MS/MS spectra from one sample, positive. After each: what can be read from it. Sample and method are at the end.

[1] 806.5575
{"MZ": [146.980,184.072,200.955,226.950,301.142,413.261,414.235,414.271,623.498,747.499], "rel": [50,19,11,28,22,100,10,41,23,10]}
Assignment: Not annotated. Elutes at 645 s.

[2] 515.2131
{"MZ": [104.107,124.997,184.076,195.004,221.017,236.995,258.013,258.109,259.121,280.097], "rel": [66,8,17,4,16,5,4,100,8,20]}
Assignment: Composition C16H41N2O12P2+; not identified further. Likely class: Glycerophospholipids. Elutes at 19 s.
Annotated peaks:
- 258.109 = C8H21NO6P+
- 124.997 = C4HN2O3+
- 104.107 = C5H14NO+

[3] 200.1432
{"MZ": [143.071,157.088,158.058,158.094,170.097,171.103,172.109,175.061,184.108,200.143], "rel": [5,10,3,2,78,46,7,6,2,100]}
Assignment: Likely formula C14H17N ([M+H]+, ion C14H18N+). Likely class: Quinolines and derivatives. Elutes at 203 s.
Annotated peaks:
- 200.143 = precursor
- 170.097 = C12H12N+

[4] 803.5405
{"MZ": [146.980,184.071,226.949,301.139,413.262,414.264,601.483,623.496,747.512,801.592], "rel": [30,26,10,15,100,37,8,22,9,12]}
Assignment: Composition C48H76NaO8+; not identified further. Elutes at 566 s.
Annotated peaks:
- 623.496 = C39H68NaO4+
- 413.262 = C24H38NaO4+
- 301.139 = C16H22NaO4+

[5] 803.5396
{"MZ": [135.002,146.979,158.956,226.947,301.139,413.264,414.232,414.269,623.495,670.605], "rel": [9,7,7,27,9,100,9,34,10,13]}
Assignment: Composition C48H76NaO8+; not identified further. Elutes at 704 s.
Annotated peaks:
- 623.495 = C39H68NaO4+
- 413.264 = C24H38NaO4+
- 301.139 = C16H22NaO4+

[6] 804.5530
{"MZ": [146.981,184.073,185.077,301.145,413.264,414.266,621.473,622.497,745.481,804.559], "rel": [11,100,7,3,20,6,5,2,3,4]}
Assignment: [M+H]+ of PC 38:7, C46H78NO8P. Elutes at 438 s.

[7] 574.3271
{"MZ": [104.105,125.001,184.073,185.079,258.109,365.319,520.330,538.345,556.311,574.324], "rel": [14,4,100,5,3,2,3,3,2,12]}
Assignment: Composition C26H54ClNO8P+; not identified further. Likely class: Glycerophospholipids. Elutes at 324 s.
Structure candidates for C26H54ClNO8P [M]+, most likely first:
- CCCCCCCCC(O)C(Cl)CCCCCCCC(=O)OC(CO)CO[P+]([O-])(O)OCC[N+](C)(C)C (14%)
- not listed (86%)

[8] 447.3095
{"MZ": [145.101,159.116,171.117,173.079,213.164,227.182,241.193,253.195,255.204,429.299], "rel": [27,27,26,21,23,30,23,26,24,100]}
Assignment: Likely formula C27H46O7 ([M+H-2H2O]+, ion C27H43O5+). Elutes at 287 s.
Annotated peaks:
- 429.299 = C27H41O4+
- 253.195 = C19H25+
- 241.193 = C18H25+
- 213.164 = C16H21+
- 173.079 = C8H13O4+
- 171.117 = C13H15+
- 159.116 = C12H15+
- 145.101 = C11H13+

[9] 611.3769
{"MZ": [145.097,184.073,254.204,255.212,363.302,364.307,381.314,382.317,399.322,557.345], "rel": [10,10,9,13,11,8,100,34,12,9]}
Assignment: Composition C33H55O10+; not identified further. Likely class: Steroids and steroid derivatives. Elutes at 283 s.
Annotated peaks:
- 557.345 = C33H49O7+
- 399.322 = C27H43O2+
- 381.314 = C27H41O+

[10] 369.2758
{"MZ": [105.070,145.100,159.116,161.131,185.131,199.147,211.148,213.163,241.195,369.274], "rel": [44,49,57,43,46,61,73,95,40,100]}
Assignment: Composition C25H37O2+; not identified further. Likely class: Steroids and steroid derivatives. Elutes at 337 s.
Annotated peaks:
- 369.274 = precursor
- 241.195 = C18H25+
- 213.163 = C16H21+
- 211.148 = C16H19+
- 199.147 = C15H19+
- 185.131 = C14H17+
- 161.131 = C12H17+
- 159.116 = C12H15+
- 145.100 = C11H13+
- 105.070 = C8H9+

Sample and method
Source given for the study: animalia
MS platform: maXis
Preparation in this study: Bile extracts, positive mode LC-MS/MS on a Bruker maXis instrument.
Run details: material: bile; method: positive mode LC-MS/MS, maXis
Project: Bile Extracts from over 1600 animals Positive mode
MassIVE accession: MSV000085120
